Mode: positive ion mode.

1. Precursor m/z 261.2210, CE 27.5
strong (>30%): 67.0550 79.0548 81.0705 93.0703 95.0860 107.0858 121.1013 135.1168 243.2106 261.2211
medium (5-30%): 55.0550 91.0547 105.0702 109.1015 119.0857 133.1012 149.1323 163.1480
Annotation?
Ion formula C18H29O+; adduct and structure open.
Annotated peaks: m/z 55.0550 C4H7+; m/z 67.0550 C5H7+; m/z 79.0548 C6H7+; m/z 81.0705 C6H9+; m/z 91.0547 C7H7+; m/z 93.0703 C7H9+; m/z 95.0860 C7H11+; m/z 105.0702 C8H9+; m/z 107.0858 C8H11+; m/z 109.1015 C8H13+; m/z 119.0857 C9H11+; m/z 121.1013 C9H13+; m/z 133.1012 C10H13+; m/z 135.1168 C10H15+; m/z 149.1323 C11H17+; m/z 163.1480 C12H19+ (loss of C6H10O); m/z 243.2106 C18H27+ (loss of H2O); m/z 261.2211 C18H29O+ precursor

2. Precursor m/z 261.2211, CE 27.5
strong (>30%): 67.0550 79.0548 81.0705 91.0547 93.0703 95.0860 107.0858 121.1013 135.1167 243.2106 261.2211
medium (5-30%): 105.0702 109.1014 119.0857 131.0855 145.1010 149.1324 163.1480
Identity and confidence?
Ion formula C18H29O+; adduct and structure open.
Annotated peaks: m/z 67.0550 C5H7+; m/z 79.0548 C6H7+; m/z 81.0705 C6H9+; m/z 91.0547 C7H7+; m/z 93.0703 C7H9+; m/z 95.0860 C7H11+; m/z 105.0702 C8H9+; m/z 107.0858 C8H11+; m/z 109.1014 C8H13+; m/z 119.0857 C9H11+; m/z 121.1013 C9H13+; m/z 131.0855 C10H11+; m/z 135.1167 C10H15+; m/z 145.1010 C11H13+; m/z 149.1324 C11H17+; m/z 163.1480 C12H19+ (loss of C6H10O); m/z 243.2106 C18H27+ (loss of H2O); m/z 261.2211 C18H29O+ precursor

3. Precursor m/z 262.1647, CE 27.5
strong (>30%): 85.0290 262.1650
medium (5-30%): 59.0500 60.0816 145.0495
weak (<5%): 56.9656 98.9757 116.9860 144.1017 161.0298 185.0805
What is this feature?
acylcarnitine; CAR 5:0;O; C12H23NO5; [M+H]+.
Annotated peaks: m/z 59.0500 C3H7O+; m/z 60.0816 C3H10N+; m/z 85.0290 C4H5O2+; m/z 145.0495 C6H9O4+; m/z 262.1650 C12H24NO5+ precursor

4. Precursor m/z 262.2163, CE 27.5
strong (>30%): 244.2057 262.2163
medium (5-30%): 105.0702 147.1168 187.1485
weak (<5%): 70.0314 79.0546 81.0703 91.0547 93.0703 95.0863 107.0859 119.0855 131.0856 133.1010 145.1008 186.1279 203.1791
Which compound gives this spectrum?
Ion formula C17H28NO+; adduct and structure open.
Annotated peaks: m/z 79.0546 C6H7+; m/z 81.0703 C6H9+; m/z 91.0547 C7H7+; m/z 93.0703 C7H9+; m/z 95.0863 C7H11+; m/z 105.0702 C8H9+; m/z 107.0859 C8H11+; m/z 119.0855 C9H11+; m/z 131.0856 C10H11+; m/z 133.1010 C10H13+; m/z 145.1008 C11H13+; m/z 147.1168 C11H15+; m/z 187.1485 C14H19+ (loss of C3H9NO); m/z 203.1791 C15H23+ (loss of C2H5NO); m/z 244.2057 C17H26N+ (loss of H2O); m/z 262.2163 C17H28NO+ precursor

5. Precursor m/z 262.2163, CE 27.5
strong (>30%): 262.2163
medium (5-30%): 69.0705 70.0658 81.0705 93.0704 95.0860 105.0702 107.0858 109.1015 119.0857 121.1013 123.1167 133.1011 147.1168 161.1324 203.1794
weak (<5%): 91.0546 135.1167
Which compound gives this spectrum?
Ion formula C17H28NO+; adduct and structure open.
Annotated peaks: m/z 69.0705 C5H9+; m/z 70.0658 C4H8N+; m/z 81.0705 C6H9+; m/z 91.0546 C7H7+; m/z 93.0704 C7H9+; m/z 95.0860 C7H11+; m/z 105.0702 C8H9+; m/z 107.0858 C8H11+; m/z 109.1015 C8H13+; m/z 119.0857 C9H11+; m/z 121.1013 C9H13+; m/z 123.1167 C9H15+; m/z 133.1011 C10H13+; m/z 135.1167 C10H15+; m/z 147.1168 C11H15+; m/z 161.1324 C12H17+; m/z 203.1794 C15H23+ (loss of C2H5NO); m/z 262.2163 C17H28NO+ precursor

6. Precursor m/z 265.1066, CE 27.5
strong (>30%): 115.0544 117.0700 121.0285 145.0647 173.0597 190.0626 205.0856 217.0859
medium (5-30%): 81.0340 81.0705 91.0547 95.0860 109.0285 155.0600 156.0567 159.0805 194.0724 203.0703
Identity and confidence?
Ion formula C14H17O5+; adduct and structure open.
Annotated peaks: m/z 81.0340 C5H5O+; m/z 81.0705 C6H9+; m/z 91.0547 C7H7+; m/z 95.0860 C7H11+; m/z 109.0285 C6H5O2+; m/z 115.0544 C9H7+; m/z 117.0700 C9H9+; m/z 121.0285 C7H5O2+; m/z 145.0647 C10H9O+; m/z 156.0567 C11H8O+•; m/z 159.0805 C11H11O+; m/z 173.0597 C11H9O2+ (loss of C3H8O3); m/z 190.0626 C11H10O3+•; m/z 194.0724 C14H10O+•; m/z 203.0703 C12H11O3+ (loss of C2H6O2); m/z 205.0856 C12H13O3+ (loss of C2H4O2); m/z 217.0859 C13H13O3+ (loss of CH4O2)

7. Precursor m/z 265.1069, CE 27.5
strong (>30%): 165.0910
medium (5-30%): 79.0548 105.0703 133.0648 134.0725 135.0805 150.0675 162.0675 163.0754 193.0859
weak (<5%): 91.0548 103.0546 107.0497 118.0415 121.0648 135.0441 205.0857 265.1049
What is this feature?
Ion formula C14H17O5+; adduct and structure open.
Annotated peaks: m/z 79.0548 C6H7+; m/z 103.0546 C8H7+; m/z 105.0703 C8H9+; m/z 121.0648 C8H9O+; m/z 133.0648 C9H9O+; m/z 135.0805 C9H11O+; m/z 150.0675 C9H10O2+•; m/z 162.0675 C10H10O2+•; m/z 163.0754 C10H11O2+; m/z 165.0910 C10H13O2+; m/z 193.0859 C11H13O3+ (loss of C3H4O2); m/z 265.1049 C14H17O5+ precursor

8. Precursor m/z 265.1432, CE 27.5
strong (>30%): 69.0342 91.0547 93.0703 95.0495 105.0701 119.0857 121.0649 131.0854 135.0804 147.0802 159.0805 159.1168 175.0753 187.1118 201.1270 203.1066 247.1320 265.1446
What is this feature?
Ion formula C15H21O4+; adduct and structure open.
Annotated peaks: m/z 69.0342 C4H5O+; m/z 91.0547 C7H7+; m/z 93.0703 C7H9+; m/z 95.0495 C6H7O+; m/z 105.0701 C8H9+; m/z 119.0857 C9H11+; m/z 121.0649 C8H9O+; m/z 131.0854 C10H11+; m/z 135.0804 C9H11O+; m/z 147.0802 C10H11O+; m/z 159.0805 C11H11O+; m/z 159.1168 C12H15+; m/z 175.0753 C11H11O2+ (loss of C4H10O2); m/z 187.1118 C13H15O+ (loss of C2H6O3); m/z 201.1270 C14H17O+ (loss of CH2O2 + H2O); m/z 203.1066 C13H15O2+ (loss of C2H6O2); m/z 265.1446 C15H21O4+ precursor

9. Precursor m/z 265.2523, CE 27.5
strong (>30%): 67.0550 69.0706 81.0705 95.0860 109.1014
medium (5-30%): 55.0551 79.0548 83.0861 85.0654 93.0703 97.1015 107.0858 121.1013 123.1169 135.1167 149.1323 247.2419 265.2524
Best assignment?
Ion C18H33O+, likely [M+H-H2O]+ of C18H34O2; structure open. Likely class: Fatty Acyls.
Annotated peaks: m/z 55.0551 C4H7+; m/z 67.0550 C5H7+; m/z 69.0706 C5H9+; m/z 79.0548 C6H7+; m/z 81.0705 C6H9+; m/z 83.0861 C6H11+; m/z 85.0654 C5H9O+; m/z 93.0703 C7H9+; m/z 95.0860 C7H11+; m/z 97.1015 C7H13+; m/z 107.0858 C8H11+; m/z 109.1014 C8H13+; m/z 121.1013 C9H13+; m/z 123.1169 C9H15+; m/z 135.1167 C10H15+; m/z 149.1323 C11H17+; m/z 247.2419 C18H31+ (loss of H2O); m/z 265.2524 C18H33O+ precursor

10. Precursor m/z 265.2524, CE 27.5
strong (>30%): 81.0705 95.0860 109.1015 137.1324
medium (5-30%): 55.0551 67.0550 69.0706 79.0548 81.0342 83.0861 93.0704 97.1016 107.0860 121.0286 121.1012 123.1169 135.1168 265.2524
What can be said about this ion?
Ion formula C18H33O+; adduct and structure open.
Annotated peaks: m/z 55.0551 C4H7+; m/z 67.0550 C5H7+; m/z 69.0706 C5H9+; m/z 79.0548 C6H7+; m/z 81.0342 C5H5O+; m/z 81.0705 C6H9+; m/z 83.0861 C6H11+; m/z 93.0704 C7H9+; m/z 95.0860 C7H11+; m/z 97.1016 C7H13+; m/z 107.0860 C8H11+; m/z 109.1015 C8H13+; m/z 121.1012 C9H13+; m/z 123.1169 C9H15+; m/z 135.1168 C10H15+; m/z 137.1324 C10H17+; m/z 265.2524 C18H33O+ precursor

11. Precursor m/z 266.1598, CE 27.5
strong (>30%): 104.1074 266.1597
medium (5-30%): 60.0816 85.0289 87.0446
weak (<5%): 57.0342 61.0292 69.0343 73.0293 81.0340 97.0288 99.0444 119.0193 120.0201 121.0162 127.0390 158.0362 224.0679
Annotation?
Ion C11H24NO6+, likely [M]+ of C11H24NO6; structure open. Likely class: Organooxygen compounds.
Ranked candidates for C11H24NO6 [M]+: C[N+](C)(C)CCOC1OC(CO)C(O)C(O)C1O (0.45); C[N+](C)(C)CCOCC1OC(O)C(O)C(O)C1O (0.19); something else (0.36)
Annotated peaks: m/z 60.0816 C3H10N+; m/z 69.0343 C4H5O+; m/z 73.0293 C3H5O2+; m/z 85.0289 C4H5O2+; m/z 87.0446 C4H7O2+; m/z 99.0444 C5H7O2+; m/z 104.1074 C5H14NO+; m/z 266.1597 C11H24NO6+ precursor

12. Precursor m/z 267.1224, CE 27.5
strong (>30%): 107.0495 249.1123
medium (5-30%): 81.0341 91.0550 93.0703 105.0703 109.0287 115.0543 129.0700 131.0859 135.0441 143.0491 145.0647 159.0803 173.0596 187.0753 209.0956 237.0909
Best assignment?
Ion formula C14H19O5+; adduct and structure open.
Annotated peaks: m/z 81.0341 C5H5O+; m/z 91.0550 C7H7+; m/z 93.0703 C7H9+; m/z 105.0703 C8H9+; m/z 107.0495 C7H7O+; m/z 109.0287 C6H5O2+; m/z 115.0543 C9H7+; m/z 129.0700 C10H9+; m/z 131.0859 C10H11+; m/z 135.0441 C8H7O2+; m/z 143.0491 C10H7O+; m/z 145.0647 C10H9O+; m/z 159.0803 C11H11O+; m/z 173.0596 C11H9O2+ (loss of C3H10O3); m/z 187.0753 C12H11O2+ (loss of C2H8O3); m/z 249.1123 C14H17O4+ (loss of H2O)

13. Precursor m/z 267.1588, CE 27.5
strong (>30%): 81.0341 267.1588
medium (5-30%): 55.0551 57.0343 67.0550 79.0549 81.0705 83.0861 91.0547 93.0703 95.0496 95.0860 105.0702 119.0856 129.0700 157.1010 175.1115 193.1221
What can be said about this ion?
Ion C15H23O4+, likely [M+H]+ of C15H22O4; structure open.
Ranked candidates for C15H22O4 [M+H]+: O=C(CCCCCCCc1ccco1)OCC1CO1 (in silico) (0.14); something else (0.86)
Annotated peaks: m/z 55.0551 C4H7+; m/z 57.0343 C3H5O+; m/z 67.0550 C5H7+; m/z 79.0549 C6H7+; m/z 81.0341 C5H5O+; m/z 81.0705 C6H9+; m/z 83.0861 C6H11+; m/z 91.0547 C7H7+; m/z 93.0703 C7H9+; m/z 95.0496 C6H7O+; m/z 95.0860 C7H11+; m/z 105.0702 C8H9+; m/z 119.0856 C9H11+; m/z 129.0700 C10H9+; m/z 157.1010 C12H13+; m/z 175.1115 C12H15O+ (loss of C3H8O3); m/z 193.1221 C12H17O2+ (loss of C3H6O2); m/z 267.1588 C15H23O4+ precursor

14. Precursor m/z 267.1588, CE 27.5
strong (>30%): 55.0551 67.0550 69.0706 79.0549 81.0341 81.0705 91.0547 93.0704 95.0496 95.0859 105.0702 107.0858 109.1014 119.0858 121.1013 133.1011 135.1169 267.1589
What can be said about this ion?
Ion formula C15H23O4+; adduct and structure open.
Annotated peaks: m/z 55.0551 C4H7+; m/z 67.0550 C5H7+; m/z 69.0706 C5H9+; m/z 79.0549 C6H7+; m/z 81.0341 C5H5O+; m/z 81.0705 C6H9+; m/z 91.0547 C7H7+; m/z 93.0704 C7H9+; m/z 95.0496 C6H7O+; m/z 95.0859 C7H11+; m/z 105.0702 C8H9+; m/z 107.0858 C8H11+; m/z 109.1014 C8H13+; m/z 119.0858 C9H11+; m/z 121.1013 C9H13+; m/z 133.1011 C10H13+; m/z 135.1169 C10H15+; m/z 267.1589 C15H23O4+ precursor

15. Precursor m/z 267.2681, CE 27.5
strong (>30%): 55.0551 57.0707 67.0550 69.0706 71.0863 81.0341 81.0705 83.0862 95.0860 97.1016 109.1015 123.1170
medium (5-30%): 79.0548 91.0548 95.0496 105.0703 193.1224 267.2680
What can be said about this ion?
Ion C18H35O+, likely [M+H]+ of C18H34O; structure open.
Annotated peaks: m/z 55.0551 C4H7+; m/z 57.0707 C4H9+; m/z 67.0550 C5H7+; m/z 69.0706 C5H9+; m/z 71.0863 C5H11+; m/z 79.0548 C6H7+; m/z 81.0705 C6H9+; m/z 83.0862 C6H11+; m/z 95.0860 C7H11+; m/z 97.1016 C7H13+; m/z 109.1015 C8H13+; m/z 123.1170 C9H15+; m/z 267.2680 C18H35O+ precursor

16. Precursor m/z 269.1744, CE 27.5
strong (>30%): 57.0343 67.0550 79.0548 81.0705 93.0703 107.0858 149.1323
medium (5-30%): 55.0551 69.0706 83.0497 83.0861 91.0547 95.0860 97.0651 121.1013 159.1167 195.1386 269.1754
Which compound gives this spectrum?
Ion formula C15H25O4+; adduct and structure open.
Annotated peaks: m/z 55.0551 C4H7+; m/z 57.0343 C3H5O+; m/z 67.0550 C5H7+; m/z 69.0706 C5H9+; m/z 79.0548 C6H7+; m/z 81.0705 C6H9+; m/z 83.0497 C5H7O+; m/z 83.0861 C6H11+; m/z 91.0547 C7H7+; m/z 93.0703 C7H9+; m/z 95.0860 C7H11+; m/z 97.0651 C6H9O+; m/z 107.0858 C8H11+; m/z 121.1013 C9H13+; m/z 149.1323 C11H17+; m/z 159.1167 C12H15+; m/z 195.1386 C12H19O2+ (loss of C3H6O2); m/z 269.1754 C15H25O4+ precursor

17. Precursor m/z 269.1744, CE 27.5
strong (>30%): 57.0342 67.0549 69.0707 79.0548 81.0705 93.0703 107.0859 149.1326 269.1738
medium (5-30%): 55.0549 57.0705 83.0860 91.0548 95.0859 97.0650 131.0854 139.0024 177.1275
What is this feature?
Ion formula C15H25O4+; adduct and structure open.
Annotated peaks: m/z 55.0549 C4H7+; m/z 57.0342 C3H5O+; m/z 57.0705 C4H9+; m/z 67.0549 C5H7+; m/z 69.0707 C5H9+; m/z 79.0548 C6H7+; m/z 81.0705 C6H9+; m/z 83.0860 C6H11+; m/z 91.0548 C7H7+; m/z 93.0703 C7H9+; m/z 95.0859 C7H11+; m/z 97.0650 C6H9O+; m/z 107.0859 C8H11+; m/z 131.0854 C10H11+; m/z 149.1326 C11H17+; m/z 177.1275 C12H17O+ (loss of C3H8O3); m/z 269.1738 C15H25O4+ precursor

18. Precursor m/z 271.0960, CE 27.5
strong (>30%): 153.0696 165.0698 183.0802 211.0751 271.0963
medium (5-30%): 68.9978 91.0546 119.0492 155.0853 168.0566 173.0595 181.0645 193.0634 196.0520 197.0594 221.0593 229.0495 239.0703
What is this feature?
Ion C16H15O4+, likely [M+H]+ of C16H14O4; structure open.
Ranked candidates for C16H14O4 [M+H]+: COc1cc(C=Cc2ccc(O)c(C=O)c2)ccc1O (0.09); COc1cc(C=Cc2ccc(O)cc2)cc(C=O)c1O (in silico) (0.04); something else (0.87)
Annotated peaks: m/z 68.9978 C3HO2+; m/z 91.0546 C7H7+; m/z 119.0492 C8H7O+; m/z 153.0696 C12H9+; m/z 155.0853 C12H11+; m/z 165.0698 C13H9+; m/z 168.0566 C12H8O+•; m/z 173.0595 C11H9O2+ (loss of C5H6O2); m/z 181.0645 C13H9O+ (loss of C3H6O3); m/z 183.0802 C13H11O+ (loss of C3H4O3); m/z 196.0520 C13H8O2+•; m/z 197.0594 C13H9O2+ (loss of C3H6O2); m/z 211.0751 C14H11O2+ (loss of C2H4O2); m/z 221.0593 C15H9O2+ (loss of CH6O2); m/z 229.0495 C13H9O4+ (loss of C3H6); m/z 239.0703 C15H11O3+ (loss of CH4O); m/z 271.0963 C16H15O4+ precursor

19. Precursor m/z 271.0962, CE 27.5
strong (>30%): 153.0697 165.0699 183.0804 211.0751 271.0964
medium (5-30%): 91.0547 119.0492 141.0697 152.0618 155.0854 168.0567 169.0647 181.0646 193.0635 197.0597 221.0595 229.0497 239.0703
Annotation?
Ion C16H15O4+, likely [M+H]+ of C16H14O4; structure open.
Ranked candidates for C16H14O4 [M+H]+: COc1cc(C=Cc2ccc(O)c(C=O)c2)ccc1O (0.09); COc1cc(C=Cc2ccc(O)cc2)cc(C=O)c1O (in silico) (0.04); something else (0.87)
Annotated peaks: m/z 91.0547 C7H7+; m/z 119.0492 C8H7O+; m/z 141.0697 C11H9+; m/z 153.0697 C12H9+; m/z 155.0854 C12H11+; m/z 165.0699 C13H9+; m/z 168.0567 C12H8O+•; m/z 169.0647 C12H9O+; m/z 181.0646 C13H9O+ (loss of C3H6O3); m/z 183.0804 C13H11O+ (loss of C3H4O3); m/z 197.0597 C13H9O2+ (loss of C3H6O2); m/z 211.0751 C14H11O2+ (loss of C2H4O2); m/z 221.0595 C15H9O2+ (loss of CH6O2); m/z 229.0497 C13H9O4+ (loss of C3H6); m/z 239.0703 C15H11O3+ (loss of CH4O); m/z 271.0964 C16H15O4+ precursor

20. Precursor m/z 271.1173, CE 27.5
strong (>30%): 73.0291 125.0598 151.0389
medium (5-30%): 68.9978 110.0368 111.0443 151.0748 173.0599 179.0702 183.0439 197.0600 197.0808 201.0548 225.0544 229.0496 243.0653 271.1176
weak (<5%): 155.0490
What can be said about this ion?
Ion C13H19O6+, likely [M+H]+ of C13H18O6; structure open.
Ranked candidates for C13H18O6 [M+H]+: COc1cc(C(=O)CCOCC(O)CO)ccc1O (in silico) (0.18); something else (0.82)
Annotated peaks: m/z 68.9978 C3HO2+; m/z 73.0291 C3H5O2+; m/z 111.0443 C6H7O2+; m/z 125.0598 C7H9O2+; m/z 151.0389 C8H7O3+; m/z 151.0748 C9H11O2+; m/z 155.0490 C11H7O+; m/z 173.0599 C11H9O2+ (loss of C2H10O4); m/z 179.0702 C10H11O3+ (loss of C3H8O3); m/z 183.0439 C12H7O2+ (loss of CH12O4); m/z 197.0808 C10H13O4+ (loss of C3H6O2); m/z 201.0548 C12H9O3+ (loss of CH10O3); m/z 271.1176 C13H19O6+ precursor

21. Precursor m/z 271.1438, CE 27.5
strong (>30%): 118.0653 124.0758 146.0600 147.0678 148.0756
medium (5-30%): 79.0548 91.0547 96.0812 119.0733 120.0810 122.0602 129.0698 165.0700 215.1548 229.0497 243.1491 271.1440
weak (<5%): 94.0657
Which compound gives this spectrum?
Ion formula C16H19N2O2+; adduct and structure open.
Annotated peaks: m/z 79.0548 C6H7+; m/z 91.0547 C7H7+; m/z 94.0657 C6H8N+; m/z 96.0812 C6H10N+; m/z 118.0653 C8H8N+; m/z 119.0733 C8H9N+•; m/z 120.0810 C8H10N+; m/z 122.0602 C7H8NO+; m/z 124.0758 C7H10NO+; m/z 129.0698 C10H9+; m/z 146.0600 C9H8NO+; m/z 147.0678 C9H9NO+•; m/z 148.0756 C9H10NO+; m/z 165.0700 C13H9+; m/z 215.1548 C14H19N2+ (loss of C2O2); m/z 243.1491 C15H19N2O+ (loss of CO); m/z 271.1440 C16H19N2O2+ precursor

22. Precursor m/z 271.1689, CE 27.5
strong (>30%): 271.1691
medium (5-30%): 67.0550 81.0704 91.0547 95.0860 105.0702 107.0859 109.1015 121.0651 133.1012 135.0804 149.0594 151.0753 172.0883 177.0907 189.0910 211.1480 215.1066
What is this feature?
Ion formula C18H23O2+; adduct and structure open.
Annotated peaks: m/z 67.0550 C5H7+; m/z 81.0704 C6H9+; m/z 91.0547 C7H7+; m/z 95.0860 C7H11+; m/z 105.0702 C8H9+; m/z 107.0859 C8H11+; m/z 109.1015 C8H13+; m/z 121.0651 C8H9O+; m/z 133.1012 C10H13+; m/z 135.0804 C9H11O+; m/z 149.0594 C9H9O2+; m/z 151.0753 C9H11O2+; m/z 172.0883 C12H12O+•; m/z 177.0907 C11H13O2+ (loss of C7H10); m/z 189.0910 C12H13O2+ (loss of C6H10); m/z 211.1480 C16H19+ (loss of C2H4O2); m/z 215.1066 C14H15O2+ (loss of C4H8); m/z 271.1691 C18H23O2+ precursor

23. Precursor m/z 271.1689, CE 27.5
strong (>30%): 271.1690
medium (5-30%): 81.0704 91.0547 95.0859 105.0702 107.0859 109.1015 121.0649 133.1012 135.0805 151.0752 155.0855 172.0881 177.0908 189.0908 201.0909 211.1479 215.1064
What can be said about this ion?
Ion formula C18H23O2+; adduct and structure open.
Annotated peaks: m/z 81.0704 C6H9+; m/z 91.0547 C7H7+; m/z 95.0859 C7H11+; m/z 105.0702 C8H9+; m/z 107.0859 C8H11+; m/z 109.1015 C8H13+; m/z 121.0649 C8H9O+; m/z 133.1012 C10H13+; m/z 135.0805 C9H11O+; m/z 151.0752 C9H11O2+; m/z 155.0855 C12H11+; m/z 172.0881 C12H12O+•; m/z 177.0908 C11H13O2+ (loss of C7H10); m/z 189.0908 C12H13O2+ (loss of C6H10); m/z 201.0909 C13H13O2+ (loss of C5H10); m/z 211.1479 C16H19+ (loss of C2H4O2); m/z 215.1064 C14H15O2+ (loss of C4H8); m/z 271.1690 C18H23O2+ precursor

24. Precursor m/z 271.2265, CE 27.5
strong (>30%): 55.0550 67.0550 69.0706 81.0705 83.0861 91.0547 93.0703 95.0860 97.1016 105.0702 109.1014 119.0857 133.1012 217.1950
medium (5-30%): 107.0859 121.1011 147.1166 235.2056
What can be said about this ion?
Ion formula C16H31O3+; adduct and structure open.
Annotated peaks: m/z 55.0550 C4H7+; m/z 67.0550 C5H7+; m/z 69.0706 C5H9+; m/z 81.0705 C6H9+; m/z 83.0861 C6H11+; m/z 91.0547 C7H7+; m/z 93.0703 C7H9+; m/z 95.0860 C7H11+; m/z 97.1016 C7H13+; m/z 105.0702 C8H9+; m/z 107.0859 C8H11+; m/z 109.1014 C8H13+; m/z 119.0857 C9H11+; m/z 121.1011 C9H13+; m/z 133.1012 C10H13+; m/z 147.1166 C11H15+; m/z 217.1950 C16H25+ (loss of 3 H2O); m/z 235.2056 C16H27O+ (loss of 2 H2O)

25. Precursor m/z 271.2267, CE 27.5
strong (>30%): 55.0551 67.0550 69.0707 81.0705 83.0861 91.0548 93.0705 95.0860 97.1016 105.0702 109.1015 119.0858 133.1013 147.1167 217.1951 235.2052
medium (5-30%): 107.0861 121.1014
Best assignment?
Ion formula C16H31O3+; adduct and structure open.
Annotated peaks: m/z 55.0551 C4H7+; m/z 67.0550 C5H7+; m/z 69.0707 C5H9+; m/z 81.0705 C6H9+; m/z 83.0861 C6H11+; m/z 91.0548 C7H7+; m/z 93.0705 C7H9+; m/z 95.0860 C7H11+; m/z 97.1016 C7H13+; m/z 105.0702 C8H9+; m/z 107.0861 C8H11+; m/z 109.1015 C8H13+; m/z 119.0858 C9H11+; m/z 121.1014 C9H13+; m/z 133.1013 C10H13+; m/z 147.1167 C11H15+; m/z 217.1951 C16H25+ (loss of 3 H2O); m/z 235.2052 C16H27O+ (loss of 2 H2O)

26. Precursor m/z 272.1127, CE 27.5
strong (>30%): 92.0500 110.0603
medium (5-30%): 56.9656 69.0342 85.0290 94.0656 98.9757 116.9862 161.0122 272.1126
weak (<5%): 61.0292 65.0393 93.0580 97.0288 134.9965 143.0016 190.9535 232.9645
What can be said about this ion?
Ion C12H18NO6+, likely [M+H]+ of C12H17NO6; structure open.
Annotated peaks: m/z 69.0342 C4H5O+; m/z 85.0290 C4H5O2+; m/z 92.0500 C6H6N+; m/z 94.0656 C6H8N+; m/z 97.0288 C5H5O2+; m/z 110.0603 C6H8NO+; m/z 272.1126 C12H18NO6+ precursor

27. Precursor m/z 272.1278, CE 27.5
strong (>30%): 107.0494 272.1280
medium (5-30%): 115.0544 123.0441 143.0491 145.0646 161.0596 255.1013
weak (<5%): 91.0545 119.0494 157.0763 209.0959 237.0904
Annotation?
Level 2: Higenamine | C16H17NO3 | [M+H]+ | Oc1ccc(CC2NCCc3cc(O)c(O)cc32)cc1. (Isoquinolines and derivatives).
Annotated peaks: m/z 91.0545 C7H7+ benzyl/tropylium; m/z 107.0494 C7H7O+ hydroxybenzyl; m/z 115.0544 C9H7+; m/z 123.0441 C7H7O2+; m/z 143.0491 C10H7O+; m/z 145.0646 C10H9O+; m/z 161.0596 C10H9O2+; m/z 209.0959 C15H13O+ (loss of CH5NO2); m/z 237.0904 C16H13O2+ (loss of H2O + NH3); m/z 255.1013 C16H15O3+ (loss of NH3); m/z 272.1280 C16H18NO3+ precursor

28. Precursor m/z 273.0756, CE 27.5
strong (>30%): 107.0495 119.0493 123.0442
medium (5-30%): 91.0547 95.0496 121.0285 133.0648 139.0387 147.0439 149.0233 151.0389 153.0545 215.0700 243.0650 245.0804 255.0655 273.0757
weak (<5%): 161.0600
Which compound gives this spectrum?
Ion C15H13O5+, likely [M+H]+ of C15H12O5; structure open.
Ranked candidates for C15H12O5 [M+H]+: BIDD:ER0071, O=C1c2c(O)cc(O)cc2OCC1c1ccc(O)cc1 (0.36); something else (0.64)
Annotated peaks: m/z 91.0547 C7H7+; m/z 95.0496 C6H7O+; m/z 107.0495 C7H7O+; m/z 119.0493 C8H7O+; m/z 121.0285 C7H5O2+; m/z 123.0442 C7H7O2+; m/z 133.0648 C9H9O+; m/z 139.0387 C7H7O3+; m/z 147.0439 C9H7O2+; m/z 149.0233 C8H5O3+; m/z 151.0389 C8H7O3+; m/z 153.0545 C8H9O3+; m/z 161.0600 C10H9O2+; m/z 215.0700 C13H11O3+ (loss of C2H2O2); m/z 243.0650 C14H11O4+ (loss of CH2O); m/z 245.0804 C14H13O4+ (loss of CO); m/z 255.0655 C15H11O4+ (loss of H2O); m/z 273.0757 C15H13O5+ precursor

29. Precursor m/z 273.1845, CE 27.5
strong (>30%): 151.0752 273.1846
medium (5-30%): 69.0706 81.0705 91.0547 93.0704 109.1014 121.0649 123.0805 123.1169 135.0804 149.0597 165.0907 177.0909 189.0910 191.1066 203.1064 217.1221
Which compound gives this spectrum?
Ion formula C18H25O2+; adduct and structure open.
Annotated peaks: m/z 69.0706 C5H9+; m/z 81.0705 C6H9+; m/z 91.0547 C7H7+; m/z 93.0704 C7H9+; m/z 109.1014 C8H13+; m/z 121.0649 C8H9O+; m/z 123.0805 C8H11O+; m/z 123.1169 C9H15+; m/z 135.0804 C9H11O+; m/z 149.0597 C9H9O2+; m/z 151.0752 C9H11O2+; m/z 165.0907 C10H13O2+; m/z 177.0909 C11H13O2+ (loss of C7H12); m/z 189.0910 C12H13O2+ (loss of C6H12); m/z 191.1066 C12H15O2+ (loss of C6H10); m/z 203.1064 C13H15O2+ (loss of C5H10); m/z 217.1221 C14H17O2+ (loss of C4H8); m/z 273.1846 C18H25O2+ precursor

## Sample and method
Study organism: Cinnamomum camphora
Acquired on: Q Exactive
Project: Reference metabolome of Cinnamomum camphora, several tissues, redundant spectra removed
